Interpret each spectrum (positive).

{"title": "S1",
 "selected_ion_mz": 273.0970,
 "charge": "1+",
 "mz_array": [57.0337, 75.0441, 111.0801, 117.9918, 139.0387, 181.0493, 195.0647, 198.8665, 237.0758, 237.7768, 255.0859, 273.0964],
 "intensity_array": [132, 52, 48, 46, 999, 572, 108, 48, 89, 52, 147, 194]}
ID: Likely formula C12H16O7 ([M+H]+, ion C12H17O7+). (p = 0.93). Observed at 3.6 min.
Peak formulas, by exact mass: 57.0337: C3H5O+; 75.0441: C3H7O2+; 111.0801: C7H11O+; 139.0387: C7H7O3+; 181.0493: C9H9O4+ (loss of C3H8O3); 195.0647: C10H11O4+ (loss of C2H6O3); 237.0758: C12H13O5+ (loss of 2 H2O); 255.0859: C12H15O6+ (loss of H2O); 273.0964: C12H17O7+ (precursor)

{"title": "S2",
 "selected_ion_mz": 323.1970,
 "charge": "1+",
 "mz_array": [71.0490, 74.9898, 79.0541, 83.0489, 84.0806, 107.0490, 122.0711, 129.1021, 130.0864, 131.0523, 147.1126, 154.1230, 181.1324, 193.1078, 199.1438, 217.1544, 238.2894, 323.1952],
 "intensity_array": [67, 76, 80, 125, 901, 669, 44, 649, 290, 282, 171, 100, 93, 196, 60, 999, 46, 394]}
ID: Likely formula C17H26N2O4 ([M+H]+, ion C17H27N2O4+). Class: Carboxylic acids and derivatives. (p = 0.93). Observed at 3.8 min.
Structure candidates for C17H26N2O4 [M+H]+, most likely first: CCCC(=O)NC(CCCCNCc1ccccc1O)C(=O)O (in silico): 20%; other: 80%
Peak formulas, by exact mass: 71.0490: C4H7O+; 79.0541: C6H7+; 83.0489: C5H7O+; 84.0806: C5H10N+; 107.0490: C7H7O+; 129.1021: C6H13N2O+; 130.0864: C6H12NO2+; 147.1126: C6H15N2O2+; 154.1230: C9H16NO+; 181.1324: C10H17N2O+; 199.1438: C10H19N2O2+; 217.1544: C10H21N2O3+; 323.1952: C17H27N2O4+ (precursor)

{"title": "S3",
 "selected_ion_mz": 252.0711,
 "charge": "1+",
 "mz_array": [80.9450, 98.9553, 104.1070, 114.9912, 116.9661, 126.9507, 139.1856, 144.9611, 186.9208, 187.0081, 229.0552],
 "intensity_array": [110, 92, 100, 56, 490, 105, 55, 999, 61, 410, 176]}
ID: No annotation. Observed at 1.7 min.

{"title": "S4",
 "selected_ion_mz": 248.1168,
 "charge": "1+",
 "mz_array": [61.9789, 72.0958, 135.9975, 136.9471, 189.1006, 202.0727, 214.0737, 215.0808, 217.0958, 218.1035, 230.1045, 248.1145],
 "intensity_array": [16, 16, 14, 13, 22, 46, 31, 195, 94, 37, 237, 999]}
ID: No annotation. Observed at 3.1 min.

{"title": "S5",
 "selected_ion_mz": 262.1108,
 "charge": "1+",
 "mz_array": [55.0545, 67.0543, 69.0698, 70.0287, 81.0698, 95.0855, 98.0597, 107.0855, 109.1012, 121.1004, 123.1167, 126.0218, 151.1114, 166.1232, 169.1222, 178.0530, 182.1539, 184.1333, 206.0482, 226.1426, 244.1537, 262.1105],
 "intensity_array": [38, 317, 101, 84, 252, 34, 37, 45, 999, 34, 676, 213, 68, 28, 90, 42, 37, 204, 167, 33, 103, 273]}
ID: The ion is C11H20NO4S+. (p = 0.99). Observed at 3.6 min.
Peak formulas, by exact mass: 67.0543: C5H7+; 69.0698: C5H9+; 70.0287: C3H4NO+; 81.0698: C6H9+; 107.0855: C8H11+; 109.1012: C8H13+; 123.1167: C9H15+; 126.0218: C2H8NO3S+; 151.1114: C10H15O+; 169.1222: C10H17O2+ (loss of CH3NO2S); 178.0530: C6H12NO3S+ (loss of C5H8O); 184.1333: C10H18NO2+ (loss of CH2O2S); 206.0482: C7H12NO4S+ (loss of C4H8); 262.1105: C11H20NO4S+ (precursor)

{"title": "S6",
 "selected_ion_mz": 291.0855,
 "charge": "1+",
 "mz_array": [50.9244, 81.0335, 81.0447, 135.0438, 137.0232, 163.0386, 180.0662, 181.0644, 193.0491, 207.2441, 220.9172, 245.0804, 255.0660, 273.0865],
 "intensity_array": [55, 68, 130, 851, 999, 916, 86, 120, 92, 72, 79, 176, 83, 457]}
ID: Likely formula C15H14O6 ([M+H]+, ion C15H15O6+). (p = 0.93). Observed at 3.4 min.
Peak formulas, by exact mass: 81.0335: C5H5O+; 135.0438: C8H7O2+; 137.0232: C7H5O3+; 163.0386: C9H7O3+; 181.0644: C13H9O+; 193.0491: C10H9O4+ (loss of C5H6O2); 245.0804: C14H13O4+ (loss of CH2O2); 255.0660: C15H11O4+ (loss of 2 H2O)

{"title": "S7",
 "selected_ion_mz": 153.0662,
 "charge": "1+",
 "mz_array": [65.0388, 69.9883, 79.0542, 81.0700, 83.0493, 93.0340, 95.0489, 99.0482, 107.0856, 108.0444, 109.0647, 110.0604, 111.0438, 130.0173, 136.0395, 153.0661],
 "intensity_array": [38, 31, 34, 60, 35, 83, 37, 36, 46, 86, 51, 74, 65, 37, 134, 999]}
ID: Likely formula C7H8N2O2 ([M+H]+, ion C7H9N2O2+). (p = 0.93). Observed at 1.1 min.
Structure candidates for C7H8N2O2 [M+H]+, most likely first: 3-Hydroxyphenylurea, NC(=O)Nc1cccc(O)c1: 15%; 1-(4-hydroxyphenyl)urea, NC(=O)Nc1ccc(O)cc1: 6%; 1,4a,5,6-tetrahydrocyclopenta[d]pyrimidine-2,4-dione, O=C1NC(=O)C2CCC=C2N1: 3%; other: 76%
Peak formulas, by exact mass: 65.0388: C5H5+ (loss of C2H4N2O2); 79.0542: C6H7+ (loss of CH2N2O2); 81.0700: C6H9+ (loss of CN2O2); 83.0493: C5H7O+ (loss of C2H2N2O); 93.0340: C6H5O+ (loss of CH4N2O); 95.0489: C6H7O+ (loss of CH2N2O); 108.0444: C6H6NO+ (loss of CH3NO); 110.0604: C6H8NO+ (loss of HNCO); 111.0438: C6H7O2+ (loss of CH2N2); 136.0395: C7H6NO2+ (loss of NH3); 153.0661: C7H9N2O2+ (precursor)

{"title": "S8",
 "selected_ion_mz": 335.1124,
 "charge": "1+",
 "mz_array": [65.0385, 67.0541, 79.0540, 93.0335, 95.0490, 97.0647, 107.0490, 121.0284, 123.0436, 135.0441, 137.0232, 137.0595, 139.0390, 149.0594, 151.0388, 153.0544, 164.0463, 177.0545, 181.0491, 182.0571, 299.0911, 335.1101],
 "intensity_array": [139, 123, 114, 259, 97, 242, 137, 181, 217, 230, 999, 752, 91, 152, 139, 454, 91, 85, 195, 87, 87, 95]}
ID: The ion is C17H19O7+. (p = 0.98). Observed at 3.9 min.
Peak formulas, by exact mass: 65.0385: C5H5+; 67.0541: C5H7+; 79.0540: C6H7+; 93.0335: C6H5O+; 95.0490: C6H7O+; 97.0647: C6H9O+; 107.0490: C7H7O+; 121.0284: C7H5O2+; 123.0436: C7H7O2+; 135.0441: C8H7O2+; 137.0232: C7H5O3+; 137.0595: C8H9O2+; 139.0390: C7H7O3+; 149.0594: C9H9O2+; 151.0388: C8H7O3+; 153.0544: C8H9O3+; 177.0545: C10H9O3+; 181.0491: C9H9O4+; 299.0911: C17H15O5+ (loss of 2 H2O); 335.1101: C17H19O7+ (precursor)

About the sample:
Source: Mus musculus
Instrument: Q Exactive
Data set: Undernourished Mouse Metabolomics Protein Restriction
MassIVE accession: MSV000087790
